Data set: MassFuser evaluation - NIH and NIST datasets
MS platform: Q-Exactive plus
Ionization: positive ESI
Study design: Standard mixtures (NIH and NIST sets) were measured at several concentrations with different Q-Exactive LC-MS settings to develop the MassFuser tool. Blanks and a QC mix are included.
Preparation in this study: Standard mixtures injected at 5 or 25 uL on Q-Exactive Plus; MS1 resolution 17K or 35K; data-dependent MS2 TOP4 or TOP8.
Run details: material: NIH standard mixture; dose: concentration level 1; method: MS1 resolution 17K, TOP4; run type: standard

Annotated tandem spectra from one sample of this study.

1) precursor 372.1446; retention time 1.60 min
(84.9598,36)
(162.9743,26)
(180.9844,57)
(188.0709,23) "C11H10NO2+ loss of C9H12O4"
(189.0789,23) "C11H11NO2+•"
(313.1056,16)
(321.0981,20)
(336.1224,100) "C20H18NO4+ loss of 2 H2O"
(354.1339,51) "C20H20NO5+ loss of H2O"
(372.1432,18) "precursor"
Which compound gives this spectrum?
Ion C20H22NO6+, likely [M+H]+ of C20H21NO6; structure open. Estimated probability 0.95.
Candidates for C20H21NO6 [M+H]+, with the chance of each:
CN1CCc2cc3c(cc2C1C(O)c1ccc2c(c1CO)OCO2)OCO3 (in silico) (0.13)
CN1CC(O)c2cc3c(cc2C1Cc1ccc2c(c1CO)OCO2)OCO3 (in silico) (0.03)
something else (0.84)

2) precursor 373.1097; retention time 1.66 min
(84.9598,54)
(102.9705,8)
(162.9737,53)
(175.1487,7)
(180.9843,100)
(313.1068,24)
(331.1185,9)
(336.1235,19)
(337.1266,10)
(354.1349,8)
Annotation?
Unknown.

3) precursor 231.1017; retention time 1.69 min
(131.0492,16) "C9H7O+ loss of C5H8O2"
(159.0441,3)
(161.0600,2)
(189.0547,100) "C11H9O3+ loss of C3H6"
(190.0580,7)
(203.0703,7) "C12H11O3+ loss of C2H4"
(231.1017,16) "precursor"
Annotation?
The ion is C14H15O3+. Estimated probability 1.00.

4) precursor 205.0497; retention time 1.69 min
(84.9598,9)
(91.0543,2)
(147.0441,17) "C9H7O2+ loss of C2H2O2"
(162.0313,7)
(175.0391,87) "C10H7O3+ loss of CH2O"
(176.0423,6)
(180.9843,5)
(182.0670,4)
(190.0261,5)
(205.0497,100) "precursor"
What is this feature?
The ion is C11H9O4+. Estimated probability 1.00.
Candidates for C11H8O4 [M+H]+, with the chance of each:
7-methoxy-2-oxo-2H-chromene-8-carbaldehyde, COc1ccc2ccc(=O)oc2c1C=O (0.11)
something else (0.89)

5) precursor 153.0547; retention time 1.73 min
(65.0390,6) "C5H5+ loss of C3H4O3"
(79.0544,7) "C6H7+ loss of C2H2O3"
(81.0701,7) "C6H9+ loss of C2O3"
(93.0336,9) "C6H5O+ loss of C2H4O2"
(97.0649,6) "C6H9O+ loss of C2O2"
(109.0649,7) "C7H9O+ loss of CO2"
(121.0285,25) "C7H5O2+ loss of CH4O"
(125.0598,100) "C7H9O2+ loss of CO"
(126.0631,6)
(153.0547,55) "precursor"
What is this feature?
The ion is C8H9O3+. Estimated probability 1.00.

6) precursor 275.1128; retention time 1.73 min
(81.0701,10) "C6H9+ loss of C6H10O7"
(93.0336,48) "C6H5O+ loss of C6H14O6"
(109.0649,14) "C7H9O+ loss of C5H10O6"
(111.0441,8) "C6H7O2+ loss of C6H12O5"
(121.0286,20) "C7H5O2+ loss of C5H14O5"
(125.0598,52) "C7H9O2+ loss of C5H10O5"
(153.0547,100) "C8H9O3+ loss of C4H10O4"
(165.0547,12) "C9H9O3+ loss of C3H10O4"
(189.0186,10)
(197.0809,29) "C10H13O4+ loss of C2H6O3"
What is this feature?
Ion C12H19O7+, likely [M+H]+ of C12H18O7; structure open. Estimated probability 0.99.
Candidates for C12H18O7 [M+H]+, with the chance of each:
COC(=O)C1=CC(O)C(O)C(OC(C)C(=O)OC)C1 (in silico) (0.14)
something else (0.86)

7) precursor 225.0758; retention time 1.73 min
(65.0390,16) "C5H5+ loss of C6H8O5"
(93.0336,19) "C6H5O+ loss of C5H8O4"
(111.0448,6) "C6H7O2+ loss of C5H6O3"
(121.0285,100) "C7H5O2+ loss of C4H8O3"
(139.0390,14) "C7H7O3+ loss of C4H6O2"
(147.0447,6) "C9H7O2+ loss of C2H6O3"
(153.0549,11) "C8H9O3+ loss of C3H4O2"
(165.0548,85) "C9H9O3+ loss of C2H4O2"
(192.1020,23)
(193.1074,6)
What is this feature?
The ion is C11H13O5+. Estimated probability 0.99.

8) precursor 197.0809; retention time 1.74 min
(65.0390,17) "C5H5+ loss of C5H8O4"
(79.0545,13) "C6H7+ loss of C4H6O4"
(81.0700,7) "C6H9+ loss of C4H4O4"
(93.0336,100) "C6H5O+ loss of C4H8O3"
(97.0649,17) "C6H9O+ loss of C4H4O3"
(121.0285,11) "C7H5O2+ loss of C3H8O2"
(125.0598,54) "C7H9O2+ loss of C3H4O2"
(150.0257,13)
(153.0548,22) "C8H9O3+ loss of C2H4O"
(166.0388,8)
What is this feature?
The ion is C10H13O4+. Estimated probability 1.00.

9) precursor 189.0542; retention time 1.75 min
(103.0544,9) "C8H7+ loss of C3H2O3"
(121.0286,14) "C7H5O2+ loss of C4H4O"
(131.0492,100) "C9H7O+ loss of C2H2O2"
(150.0258,30)
(159.0309,8)
(159.0441,8) "C10H7O2+ loss of CH2O"
(161.0599,9) "C10H9O2+ loss of CO"
(166.0386,16)
(175.0438,6)
(189.0546,60) "precursor"
Identity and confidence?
The ion is C11H9O3+. Estimated probability 0.95.

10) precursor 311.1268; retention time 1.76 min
(189.0183,10)
(237.0916,19) "C16H13O2+ loss of C3H6O2"
(248.0838,8)
(265.0853,13) "C17H13O3+ loss of C2H6O"
(279.1009,13) "C18H15O3+ loss of CH4O"
(280.1089,19) "C18H16O3+•"
(281.0803,18) "C17H13O4+ loss of C2H6"
(296.1041,100) "C18H16O4+•"
(297.1073,12)
(311.1272,86) "precursor"
What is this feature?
Ion C19H19O4+, likely [M+H]+ of C19H18O4; structure open. Estimated probability 0.93.

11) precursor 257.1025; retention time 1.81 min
(93.0335,61) "C6H5O+ loss of C6H12O5"
(97.0648,9) "C6H9O+ loss of C6H8O5"
(109.0648,15) "C7H9O+ loss of C5H8O5"
(121.0284,23) "C7H5O2+ loss of C5H12O4"
(125.0597,66) "C7H9O2+ loss of C5H8O4"
(137.0234,61) "C7H5O3+ loss of C5H12O3"
(147.0441,34) "C9H7O2+ loss of C3H10O4"
(153.0547,100) "C8H9O3+ loss of C4H8O3"
(165.0547,18) "C9H9O3+ loss of C3H8O3"
(197.0808,33) "C10H13O4+ loss of C2H4O2"
Which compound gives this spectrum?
The ion is C12H17O6+. Estimated probability 0.99.

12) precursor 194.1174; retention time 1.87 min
(58.0656,17) "C3H8N+ loss of C8H8O2"
(58.9609,8)
(107.0491,3) "C7H7O+ loss of C4H9NO"
(121.0647,4) "C8H9O+ loss of C3H7NO"
(135.0441,49) "C8H7O2+ loss of C3H9N"
(141.9704,3)
(166.9956,6)
(170.9732,4)
(185.0058,10)
(194.1176,100) "precursor"
What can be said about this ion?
Ion C11H16NO2+, likely [M+H]+ of C11H15NO2; structure open. Estimated probability 0.90.

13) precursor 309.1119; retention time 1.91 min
(69.0339,10) "C4H5O+"
(147.0441,17) "C9H7O2+ loss of C10H10O2"
(149.0238,9) "C8H5O3+ loss of C11H12O"
(154.9852,10)
(163.0390,10) "C9H7O3+ loss of C10H10O"
(263.1071,19) "C18H15O2+ loss of CH2O2"
(281.1167,15) "C18H17O3+ loss of CO"
(291.1013,51) "C19H15O3+ loss of H2O"
(292.1055,8)
(309.1116,100) "precursor"
What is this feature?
The ion is C19H17O4+. Estimated probability 0.99.

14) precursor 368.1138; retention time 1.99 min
(149.0597,3) "C9H9O2+"
(179.0339,4)
(190.0863,26) "C11H12NO2+ from *C1c2cc3c(cc2CCN1C)OCO3"
(249.0545,5) "C16H9O3+ loss of C4H9NO3"
(277.0493,19) "C17H9O4+ loss of C3H9NO2"
(279.0647,3) "C17H11O4+ loss of C3H7NO2"
(307.0597,61) "C18H11O5+ loss of C2H7NO"
(308.0631,6)
(319.0598,7) "C19H11O5+ loss of CH7NO"
(368.1135,100) "precursor"
Annotation?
C20H17NO6, seen as [M+H]+. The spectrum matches Bicuculline, CN1CCc2cc3c(cc2C1C1OC(=O)c2c1ccc1c2OCO1)OCO3 (MSI level 2). (Alkaloids and derivatives > Phthalide isoquinolines)

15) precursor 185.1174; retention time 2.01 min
(67.0546,12) "C5H7+ loss of C5H10O3"
(79.0545,20) "C6H7+ loss of C4H10O3"
(81.0701,45) "C6H9+ loss of C4H8O3"
(84.9599,15)
(93.0700,28) "C7H9+ loss of C3H8O3"
(121.1013,100) "C9H13+ loss of CH2O2 + H2O"
(123.1170,14) "C9H15+ loss of CH2O3"
(125.0598,19) "C7H9O2+ loss of C3H8O"
(167.1068,35) "C10H15O2+ loss of H2O"
(185.1173,81) "precursor"
What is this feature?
Ion C10H17O3+, likely [M+H]+ of C10H16O3; structure open. Estimated probability 0.93.

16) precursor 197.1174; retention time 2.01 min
(93.0700,11) "C7H9+ loss of C4H8O3"
(105.0698,7) "C8H9+ loss of C3H8O3"
(107.0856,40) "C8H11+ loss of C3H6O3"
(133.1013,33) "C10H13+ loss of CH2O2 + H2O"
(135.1169,58) "C10H15+ loss of CH2O3"
(137.0234,38)
(161.0962,30) "C11H13O+ loss of 2 H2O"
(174.9866,6)
(179.1068,100) "C11H15O2+ loss of H2O"
(197.1174,71) "precursor"
Annotation?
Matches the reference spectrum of Loliolide. Formula C11H16O3, ion [M+H]+, structure CC1(C)CC(O)CC2(C)OC(=O)C=C12.

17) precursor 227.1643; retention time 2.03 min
(61.0111,33)
(90.9766,39)
(109.1013,100) "C8H13+ loss of C5H10O3"
(123.0804,29) "C8H11O+ loss of C5H12O2"
(127.0755,38) "C7H11O2+ loss of C6H12O"
(128.9507,31)
(151.1118,54) "C10H15O+ loss of C3H8O2"
(163.9403,67)
(181.9510,36)
(204.9649,35)
Best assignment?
Ion C13H23O3+, likely [M+H]+ of C13H22O3; structure open. Estimated probability 0.94.

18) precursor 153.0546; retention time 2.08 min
(69.0703,14) "C5H9+ loss of C3O3"
(79.0545,44) "C6H7+ loss of C2H2O3"
(81.0702,25) "C6H9+ loss of C2O3"
(97.0649,17) "C6H9O+ loss of C2O2"
(107.0492,24) "C7H7O+ loss of CH2O2"
(107.0855,13)
(109.1012,22)
(111.0442,22) "C6H7O2+ loss of C2H2O"
(125.0599,100) "C7H9O2+ loss of CO"
(153.0548,48) "precursor"
Identity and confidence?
The ion is C8H9O3+. Estimated probability 1.00.

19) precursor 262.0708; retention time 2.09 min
(165.0540,1)
(178.0629,5)
(191.0578,4)
(192.0649,1)
(206.0814,40) "C11H12NO3+ loss of C2O2"
(207.0850,1)
(234.0764,54) "C12H12NO4+ loss of CO"
(235.0796,4)
(247.0475,7) "C12H9NO5+•"
(262.0710,100) "precursor"
What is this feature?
The ion is C13H12NO5+. Estimated probability 0.98.

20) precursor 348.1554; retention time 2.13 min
(70.0655,12) "C4H8N+"
(79.0215,4)
(91.0543,12) "C7H7+"
(149.0711,3)
(166.0981,5) "C8H12N3O+ loss of C9H10O4"
(167.0819,3)
(184.1083,100) "C8H14N3O2+ loss of C9H8O3"
(185.1118,5)
(230.1137,19) "C9H16N3O4+ loss of C8H6O"
(302.1503,17) "C16H20N3O3+ loss of CH2O2"
What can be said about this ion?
Ion formula probably C17H22N3O5+. Likely class: Carboxylic acids and derivatives. Estimated probability 0.67.
